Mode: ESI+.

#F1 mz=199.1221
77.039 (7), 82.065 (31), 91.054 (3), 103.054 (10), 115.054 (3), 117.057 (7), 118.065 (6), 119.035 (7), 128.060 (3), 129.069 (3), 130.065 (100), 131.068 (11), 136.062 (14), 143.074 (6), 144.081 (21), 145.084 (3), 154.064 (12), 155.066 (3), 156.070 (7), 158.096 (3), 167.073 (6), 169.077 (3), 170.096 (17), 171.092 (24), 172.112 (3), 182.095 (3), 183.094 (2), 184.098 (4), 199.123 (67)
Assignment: The ion is C13H15N2+. Elutes at 257 s.
Peak formulas, by exact mass: 77.039 C6H5+ | 82.065 C5H8N+ | 103.054 C8H7+ (loss of C5H8N2) | 118.065 C8H8N+ (loss of C5H7N) | 130.065 C9H8N+ (loss of C4H7N) | 154.064 C11H8N+ (loss of C2H7N) | 170.096 C12H12N+ (loss of CH3N) | 171.092 C11H11N2+ (loss of C2H4) | 199.123 precursor
Chance of each structure for C13H16N2O [M+H-H2O]+: 1H-indol-3-yl(pyrrolidin-2-yl)methanol, OC(c1c[nH]c2ccccc12)C1CCCN1 (0.09) | 3-(1H-indol-5-yl)piperidin-3-ol, OC1(c2ccc3[nH]ccc3c2)CCCNC1 (0.03) | something else (0.88)

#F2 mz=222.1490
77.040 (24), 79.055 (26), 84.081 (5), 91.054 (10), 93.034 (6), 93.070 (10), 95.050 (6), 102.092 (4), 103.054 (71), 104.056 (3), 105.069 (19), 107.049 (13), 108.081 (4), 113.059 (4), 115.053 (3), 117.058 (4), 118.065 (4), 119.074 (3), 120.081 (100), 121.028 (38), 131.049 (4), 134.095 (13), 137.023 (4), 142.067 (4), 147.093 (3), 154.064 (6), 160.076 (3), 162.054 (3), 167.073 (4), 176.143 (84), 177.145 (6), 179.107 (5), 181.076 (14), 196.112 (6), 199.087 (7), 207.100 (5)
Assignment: The ion is C13H20NO2+. Elutes at 258 s.
Peak formulas, by exact mass: 77.040 C6H5+ | 79.055 C6H7+ | 84.081 C5H10N+ | 91.054 C7H7+ | 93.034 C6H5O+ | 93.070 C7H9+ | 95.050 C6H7O+ | 102.092 C5H12NO+ | 103.054 C8H7+ | 105.069 C8H9+ | 107.049 C7H7O+ | 108.081 C7H10N+ | 120.081 C8H10N+ | 121.028 C7H5O2+ | 176.143 C12H18N+ (loss of CH2O2) | 179.107 C11H15O2+ (loss of C2H5N)

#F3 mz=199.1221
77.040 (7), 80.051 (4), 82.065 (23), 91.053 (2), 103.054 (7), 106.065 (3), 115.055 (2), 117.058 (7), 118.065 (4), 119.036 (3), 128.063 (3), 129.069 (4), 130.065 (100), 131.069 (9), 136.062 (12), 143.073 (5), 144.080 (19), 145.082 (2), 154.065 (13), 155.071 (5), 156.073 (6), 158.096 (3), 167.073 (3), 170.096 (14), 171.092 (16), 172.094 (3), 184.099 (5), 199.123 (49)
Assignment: The ion is C13H15N2+. Elutes at 259 s.
Peak formulas, by exact mass: 77.040 C6H5+ | 82.065 C5H8N+ | 103.054 C8H7+ (loss of C5H8N2) | 118.065 C8H8N+ (loss of C5H7N) | 130.065 C9H8N+ (loss of C4H7N) | 154.065 C11H8N+ (loss of C2H7N) | 170.096 C12H12N+ (loss of CH3N) | 171.092 C11H11N2+ (loss of C2H4) | 199.123 precursor
Chance of each structure for C13H16N2O [M+H-H2O]+: 1H-indol-3-yl(pyrrolidin-2-yl)methanol, OC(c1c[nH]c2ccccc12)C1CCCN1 (0.09) | 3-(1H-indol-5-yl)piperidin-3-ol, OC1(c2ccc3[nH]ccc3c2)CCCNC1 (0.03) | something else (0.88)

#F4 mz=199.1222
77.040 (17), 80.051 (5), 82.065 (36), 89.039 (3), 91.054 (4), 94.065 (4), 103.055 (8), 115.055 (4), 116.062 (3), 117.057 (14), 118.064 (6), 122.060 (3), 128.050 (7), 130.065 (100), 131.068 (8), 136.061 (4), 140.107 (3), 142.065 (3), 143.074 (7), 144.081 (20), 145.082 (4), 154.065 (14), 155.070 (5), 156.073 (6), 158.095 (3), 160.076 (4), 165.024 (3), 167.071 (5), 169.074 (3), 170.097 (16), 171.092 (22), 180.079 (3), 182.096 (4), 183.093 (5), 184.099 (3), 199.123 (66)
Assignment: The ion is C13H15N2+. Elutes at 264 s.
Peak formulas, by exact mass: 77.040 C6H5+ | 80.051 C5H6N+ | 82.065 C5H8N+ | 103.055 C8H7+ (loss of C5H8N2) | 115.055 C9H7+ (loss of C4H8N2) | 118.064 C8H8N+ (loss of C5H7N) | 128.050 C9H6N+ (loss of C4H9N) | 130.065 C9H8N+ (loss of C4H7N) | 154.065 C11H8N+ (loss of C2H7N) | 170.097 C12H12N+ (loss of CH3N) | 171.092 C11H11N2+ (loss of C2H4) | 183.093 C12H11N2+ (loss of CH4) | 199.123 precursor
Chance of each structure for C13H16N2O [M+H-H2O]+: 1H-indol-3-yl(pyrrolidin-2-yl)methanol, OC(c1c[nH]c2ccccc12)C1CCCN1 (0.09) | 3-(1H-indol-5-yl)piperidin-3-ol, OC1(c2ccc3[nH]ccc3c2)CCCNC1 (0.03) | something else (0.88)

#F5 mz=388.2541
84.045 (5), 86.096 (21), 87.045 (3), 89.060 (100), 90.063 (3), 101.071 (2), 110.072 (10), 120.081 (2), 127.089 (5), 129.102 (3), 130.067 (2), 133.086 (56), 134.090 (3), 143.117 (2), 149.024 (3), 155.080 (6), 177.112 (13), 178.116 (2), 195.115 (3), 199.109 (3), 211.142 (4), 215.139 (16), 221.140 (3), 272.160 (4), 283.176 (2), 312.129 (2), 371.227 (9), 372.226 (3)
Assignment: The ion is C16H38NO9+. Elutes at 266 s.
Peak formulas, by exact mass: 89.060 C4H9O2+ | 371.227 C16H35O9+ (loss of NH3)

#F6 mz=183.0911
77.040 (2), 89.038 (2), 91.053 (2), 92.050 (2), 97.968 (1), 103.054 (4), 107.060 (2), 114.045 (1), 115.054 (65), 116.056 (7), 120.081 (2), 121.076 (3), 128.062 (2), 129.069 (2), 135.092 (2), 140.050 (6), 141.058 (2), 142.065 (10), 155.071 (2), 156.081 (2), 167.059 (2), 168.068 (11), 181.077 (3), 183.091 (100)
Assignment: [M+H]+ of Harman (C12H10N2); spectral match. Cc1nccc2c1[nH]c1ccccc12. Elutes at 269 s.
Peak formulas, by exact mass: 115.054 C9H7+ (loss of C3H4N2) | 129.069 C10H9+ (loss of C2H2N2) | 140.050 C10H6N+ (loss of C2H5N) | 142.065 C10H8N+ (loss of C2H3N) | 156.081 C11H10N+ (loss of HCN) | 167.059 C11H7N2+ (loss of CH4) | 183.091 precursor

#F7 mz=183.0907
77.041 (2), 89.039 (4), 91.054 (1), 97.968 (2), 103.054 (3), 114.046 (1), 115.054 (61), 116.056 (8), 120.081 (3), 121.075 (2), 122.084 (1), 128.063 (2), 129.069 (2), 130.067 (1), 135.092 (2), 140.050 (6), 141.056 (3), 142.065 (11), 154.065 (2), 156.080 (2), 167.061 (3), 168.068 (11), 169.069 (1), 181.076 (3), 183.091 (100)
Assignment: Harman, C12H10N2, [M+H]+, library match (level 2). SMILES c1(C)nccc2c1[nH]c1ccccc12. Elutes at 272 s.
Peak formulas, by exact mass: 115.054 C9H7+ (loss of C3H4N2) | 129.069 C10H9+ (loss of C2H2N2) | 140.050 C10H6N+ (loss of C2H5N) | 142.065 C10H8N+ (loss of C2H3N) | 154.065 C11H8N+ (loss of CH3N) | 156.080 C11H10N+ (loss of HCN) | 167.061 C11H7N2+ (loss of CH4) | 183.091 precursor

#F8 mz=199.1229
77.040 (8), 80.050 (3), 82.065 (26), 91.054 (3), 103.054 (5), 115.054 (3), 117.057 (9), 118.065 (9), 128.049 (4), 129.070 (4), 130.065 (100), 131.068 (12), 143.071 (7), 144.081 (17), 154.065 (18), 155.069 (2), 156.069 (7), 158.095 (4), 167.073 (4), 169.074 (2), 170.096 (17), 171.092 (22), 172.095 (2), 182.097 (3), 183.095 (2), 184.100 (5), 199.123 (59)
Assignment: The ion is C13H15N2+. Elutes at 274 s.
Peak formulas, by exact mass: 77.040 C6H5+ | 82.065 C5H8N+ | 103.054 C8H7+ (loss of C5H8N2) | 118.065 C8H8N+ (loss of C5H7N) | 128.049 C9H6N+ (loss of C4H9N) | 130.065 C9H8N+ (loss of C4H7N) | 154.065 C11H8N+ (loss of C2H7N) | 170.096 C12H12N+ (loss of CH3N) | 171.092 C11H11N2+ (loss of C2H4) | 199.123 precursor
Chance of each structure for C13H16N2O [M+H-H2O]+: 1H-indol-3-yl(pyrrolidin-2-yl)methanol, OC(c1c[nH]c2ccccc12)C1CCCN1 (0.09) | 3-(1H-indol-5-yl)piperidin-3-ol, OC1(c2ccc3[nH]ccc3c2)CCCNC1 (0.03) | something else (0.88)

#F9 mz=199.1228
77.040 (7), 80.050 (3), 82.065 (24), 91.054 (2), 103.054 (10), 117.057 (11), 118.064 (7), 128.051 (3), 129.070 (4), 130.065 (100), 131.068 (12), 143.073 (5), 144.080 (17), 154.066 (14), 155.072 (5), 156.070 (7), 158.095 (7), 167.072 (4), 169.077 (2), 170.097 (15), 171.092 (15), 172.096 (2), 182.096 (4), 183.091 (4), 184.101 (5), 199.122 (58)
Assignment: The ion is C13H15N2+. Elutes at 275 s.
Peak formulas, by exact mass: 77.040 C6H5+ | 82.065 C5H8N+ | 103.054 C8H7+ (loss of C5H8N2) | 118.064 C8H8N+ (loss of C5H7N) | 130.065 C9H8N+ (loss of C4H7N) | 154.066 C11H8N+ (loss of C2H7N) | 158.095 C11H12N+ (loss of C2H3N) | 170.097 C12H12N+ (loss of CH3N) | 171.092 C11H11N2+ (loss of C2H4) | 182.096 C13H12N+ (loss of NH3) | 183.091 C12H11N2+ (loss of CH4) | 199.122 precursor
Chance of each structure for C13H16N2O [M+H-H2O]+: 1H-indol-3-yl(pyrrolidin-2-yl)methanol, OC(c1c[nH]c2ccccc12)C1CCCN1 (0.09) | 3-(1H-indol-5-yl)piperidin-3-ol, OC1(c2ccc3[nH]ccc3c2)CCCNC1 (0.03) | something else (0.88)

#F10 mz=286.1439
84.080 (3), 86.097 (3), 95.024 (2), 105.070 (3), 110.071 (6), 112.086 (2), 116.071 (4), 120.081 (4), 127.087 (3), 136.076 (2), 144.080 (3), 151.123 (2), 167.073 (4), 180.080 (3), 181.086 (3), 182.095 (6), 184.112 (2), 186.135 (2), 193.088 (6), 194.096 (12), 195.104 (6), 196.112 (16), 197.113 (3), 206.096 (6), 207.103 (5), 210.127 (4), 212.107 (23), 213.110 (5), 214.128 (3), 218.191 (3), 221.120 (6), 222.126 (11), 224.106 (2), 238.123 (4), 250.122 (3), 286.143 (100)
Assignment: Ion C17H20NO3+, likely [M+H]+ of C17H19NO3; structure open. Elutes at 280 s.
Peak formulas, by exact mass: 84.080 C5H10N+ | 86.097 C5H12N+ | 105.070 C8H9+ | 116.071 C5H10NO2+ | 120.081 C8H10N+ | 136.076 C8H10NO+ | 180.080 C13H10N+ | 181.086 C10H13O3+ | 182.095 C13H12N+ | 184.112 C13H14N+ | 194.096 C14H12N+ (loss of C3H8O3) | 196.112 C14H14N+ (loss of C3H6O3) | 206.096 C15H12N+ (loss of C2H8O3) | 207.103 C12H15O3+ (loss of C5H5N) | 210.127 C15H16N+ (loss of C2H4O3) | 212.107 C14H14NO+ (loss of C3H6O2) | 222.126 C16H16N+ (loss of CH2O2 + H2O) | 224.106 C15H14NO+ (loss of C2H6O2) | 238.123 C16H16NO+ (loss of CH4O2) | 250.122 C17H16NO+ (loss of 2 H2O) | 286.143 precursor

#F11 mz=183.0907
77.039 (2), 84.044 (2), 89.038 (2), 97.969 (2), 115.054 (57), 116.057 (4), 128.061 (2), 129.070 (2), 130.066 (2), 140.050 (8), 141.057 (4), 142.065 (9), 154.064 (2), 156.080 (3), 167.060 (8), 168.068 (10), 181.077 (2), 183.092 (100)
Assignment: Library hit: Harman; C12H10N2; [M+H]+; c1cc2c([nH]c3ccccc32)c(C)n1. Elutes at 290 s.
Peak formulas, by exact mass: 115.054 C9H7+ (loss of C3H4N2) | 129.070 C10H9+ (loss of C2H2N2) | 140.050 C10H6N+ (loss of C2H5N) | 142.065 C10H8N+ (loss of C2H3N) | 154.064 C11H8N+ (loss of CH3N) | 156.080 C11H10N+ (loss of HCN) | 167.060 C11H7N2+ (loss of CH4) | 183.092 precursor

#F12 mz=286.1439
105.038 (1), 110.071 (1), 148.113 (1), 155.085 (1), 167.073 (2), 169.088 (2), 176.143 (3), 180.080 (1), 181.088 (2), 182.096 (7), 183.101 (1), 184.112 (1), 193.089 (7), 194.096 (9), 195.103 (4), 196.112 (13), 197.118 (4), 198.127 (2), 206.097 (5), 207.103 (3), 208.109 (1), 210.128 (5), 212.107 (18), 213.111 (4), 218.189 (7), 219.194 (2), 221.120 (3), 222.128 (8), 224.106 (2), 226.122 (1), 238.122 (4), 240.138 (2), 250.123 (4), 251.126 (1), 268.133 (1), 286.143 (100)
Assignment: Ion C17H20NO3+, likely [M+H]+ of C17H19NO3; structure open. Elutes at 300 s.
Peak formulas, by exact mass: 148.113 C10H14N+ | 155.085 C12H11+ | 180.080 C13H10N+ | 182.096 C13H12N+ | 184.112 C13H14N+ | 194.096 C14H12N+ (loss of C3H8O3) | 195.103 C11H15O3+ (loss of C6H5N) | 196.112 C14H14N+ (loss of C3H6O3) | 198.127 C14H16N+ (loss of C3H4O3) | 206.097 C15H12N+ (loss of C2H8O3) | 207.103 C12H15O3+ (loss of C5H5N) | 210.128 C15H16N+ (loss of C2H4O3) | 212.107 C14H14NO+ (loss of C3H6O2) | 222.128 C16H16N+ (loss of CH2O2 + H2O) | 224.106 C15H14NO+ (loss of C2H6O2) | 226.122 C15H16NO+ (loss of C2H4O2) | 238.122 C16H16NO+ (loss of CH4O2) | 240.138 C16H18NO+ (loss of CH2O2) | 250.123 C17H16NO+ (loss of 2 H2O) | 268.133 C17H18NO2+ (loss of H2O) | 286.143 precursor

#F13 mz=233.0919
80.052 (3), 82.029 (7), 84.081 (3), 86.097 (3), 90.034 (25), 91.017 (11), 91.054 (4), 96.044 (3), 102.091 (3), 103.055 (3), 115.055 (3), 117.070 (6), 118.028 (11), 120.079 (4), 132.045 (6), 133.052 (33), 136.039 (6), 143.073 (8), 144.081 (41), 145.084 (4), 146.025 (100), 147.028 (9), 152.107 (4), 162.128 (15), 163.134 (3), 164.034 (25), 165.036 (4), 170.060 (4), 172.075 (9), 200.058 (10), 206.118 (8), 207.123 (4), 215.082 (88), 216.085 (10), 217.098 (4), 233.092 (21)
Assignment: Ion C12H13N2O3+, likely [M+H]+ of C12H12N2O3; structure open. Elutes at 304 s.
Peak formulas, by exact mass: 82.029 C4H4NO+ | 90.034 C6H4N+ | 91.054 C7H7+ | 117.070 C9H9+ | 118.028 C7H4NO+ | 132.045 C8H6NO+ | 136.039 C7H6NO2+ (loss of C5H7NO) | 164.034 C8H6NO3+ (loss of C4H7N) | 172.075 C11H10NO+ (loss of CH3NO2) | 215.082 C12H11N2O2+ (loss of H2O) | 233.092 precursor

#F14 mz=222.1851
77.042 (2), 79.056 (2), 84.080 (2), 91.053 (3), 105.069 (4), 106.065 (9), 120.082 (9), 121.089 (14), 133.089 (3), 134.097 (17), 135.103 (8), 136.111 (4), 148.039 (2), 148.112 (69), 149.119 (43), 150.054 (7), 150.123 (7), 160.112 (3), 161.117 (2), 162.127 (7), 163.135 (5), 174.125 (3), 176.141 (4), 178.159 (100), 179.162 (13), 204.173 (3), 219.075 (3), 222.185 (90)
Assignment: The ion is C14H24NO+. Elutes at 304 s.
Peak formulas, by exact mass: 106.065 C7H8N+ | 120.082 C8H10N+ | 148.112 C10H14N+ (loss of C4H10O) | 162.127 C11H16N+ (loss of C3H8O) | 178.159 C12H20N+ (loss of C2H4O) | 222.185 precursor

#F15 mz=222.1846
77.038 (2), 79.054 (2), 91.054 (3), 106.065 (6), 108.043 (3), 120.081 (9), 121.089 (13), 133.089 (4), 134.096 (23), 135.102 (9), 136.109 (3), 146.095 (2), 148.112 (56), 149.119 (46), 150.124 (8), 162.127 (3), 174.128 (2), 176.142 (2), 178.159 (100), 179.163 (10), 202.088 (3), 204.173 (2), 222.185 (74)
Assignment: The ion is C14H24NO+. Elutes at 309 s.
Peak formulas, by exact mass: 106.065 C7H8N+ | 120.081 C8H10N+ | 148.112 C10H14N+ (loss of C4H10O) | 178.159 C12H20N+ (loss of C2H4O) | 222.185 precursor

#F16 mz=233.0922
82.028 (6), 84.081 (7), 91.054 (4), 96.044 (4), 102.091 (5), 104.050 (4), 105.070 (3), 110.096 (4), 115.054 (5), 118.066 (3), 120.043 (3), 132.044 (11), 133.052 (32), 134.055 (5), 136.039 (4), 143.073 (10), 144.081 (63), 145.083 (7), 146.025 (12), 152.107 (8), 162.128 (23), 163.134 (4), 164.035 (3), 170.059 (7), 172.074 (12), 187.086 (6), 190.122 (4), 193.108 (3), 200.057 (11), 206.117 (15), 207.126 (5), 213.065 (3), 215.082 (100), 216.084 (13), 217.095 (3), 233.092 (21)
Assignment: Ion C12H13N2O3+, likely [M+H]+ of C12H12N2O3; structure open. Elutes at 310 s.
Peak formulas, by exact mass: 82.028 C4H4NO+ | 96.044 C5H6NO+ | 104.050 C7H6N+ | 115.054 C9H7+ | 132.044 C8H6NO+ | 136.039 C7H6NO2+ (loss of C5H7NO) | 170.059 C11H8NO+ (loss of CH5NO2) | 172.074 C11H10NO+ (loss of CH3NO2) | 187.086 C11H11N2O+ (loss of CH2O2) | 215.082 C12H11N2O2+ (loss of H2O) | 233.092 precursor

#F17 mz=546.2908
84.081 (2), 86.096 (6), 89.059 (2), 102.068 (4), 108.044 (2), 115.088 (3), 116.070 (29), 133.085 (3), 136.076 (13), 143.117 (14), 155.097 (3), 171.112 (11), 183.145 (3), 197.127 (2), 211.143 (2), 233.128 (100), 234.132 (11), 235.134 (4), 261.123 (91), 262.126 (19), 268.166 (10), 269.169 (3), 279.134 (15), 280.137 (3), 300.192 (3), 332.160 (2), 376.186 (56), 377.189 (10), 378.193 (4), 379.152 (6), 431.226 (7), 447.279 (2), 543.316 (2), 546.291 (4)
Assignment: Ion C27H40N5O7+, likely [M+H]+ of C27H39N5O7; structure open. Likely class: Polypeptides. Elutes at 315 s.
Peak formulas, by exact mass: 86.096 C5H12N+ | 116.070 C5H10NO2+ | 136.076 C8H10NO+ | 143.117 C7H15N2O+ | 171.112 C8H15N2O2+ | 233.128 C13H17N2O2+ | 261.123 C14H17N2O3+ | 268.166 C13H22N3O3+ | 279.134 C14H19N2O4+ | 379.152 C18H23N2O7+ | 431.226 C22H31N4O5+ | 546.291 precursor
Chance of each structure for C27H39N5O7 [M+H]+: CC(N)C(=O)NC(C(=O)N1CCCC1C(=O)NC(Cc1ccc(O)cc1)C(=O)N1CCCC1C(=O)O)C(C)C (0.09) | CCC(C)C(NC(=O)CN)C(=O)N1CCCC1C(=O)NC(Cc1ccc(O)cc1)C(=O)N1CCCC1C(=O)O (in silico) (0.03) | something else (0.88)

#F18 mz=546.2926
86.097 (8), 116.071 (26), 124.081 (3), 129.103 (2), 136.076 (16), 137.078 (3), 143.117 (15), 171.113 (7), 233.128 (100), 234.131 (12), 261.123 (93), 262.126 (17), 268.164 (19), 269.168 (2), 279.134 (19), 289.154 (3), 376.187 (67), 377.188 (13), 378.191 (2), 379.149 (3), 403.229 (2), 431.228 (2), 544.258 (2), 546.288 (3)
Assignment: Ion C27H40N5O7+, likely [M+H]+ of C27H39N5O7; structure open. Elutes at 320 s.
Peak formulas, by exact mass: 86.097 C5H12N+ | 116.071 C5H10NO2+ | 136.076 C8H10NO+ | 143.117 C7H15N2O+ | 171.113 C8H15N2O2+ | 233.128 C13H17N2O2+ | 261.123 C14H17N2O3+ | 268.164 C13H22N3O3+ | 279.134 C14H19N2O4+ | 546.288 precursor
Chance of each structure for C27H39N5O7 [M+H]+: CC(N)C(=O)NC(C(=O)N1CCCC1C(=O)NC(Cc1ccc(O)cc1)C(=O)N1CCCC1C(=O)O)C(C)C (0.09) | CCC(C)C(NC(=O)CN)C(=O)N1CCCC1C(=O)NC(Cc1ccc(O)cc1)C(=O)N1CCCC1C(=O)O (in silico) (0.03) | something else (0.88)

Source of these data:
Source: Xenorhabdus eapokensis
Acquired on: impact
Material: bacterial culture extract
Method: UPLC-ESI-qTOF Impact II, positive mode
Extract: n-butanol extract of XAD-16 resin
Title: Xenorhabdus eapokensis
Tags: Xenorhabdus, extract screen
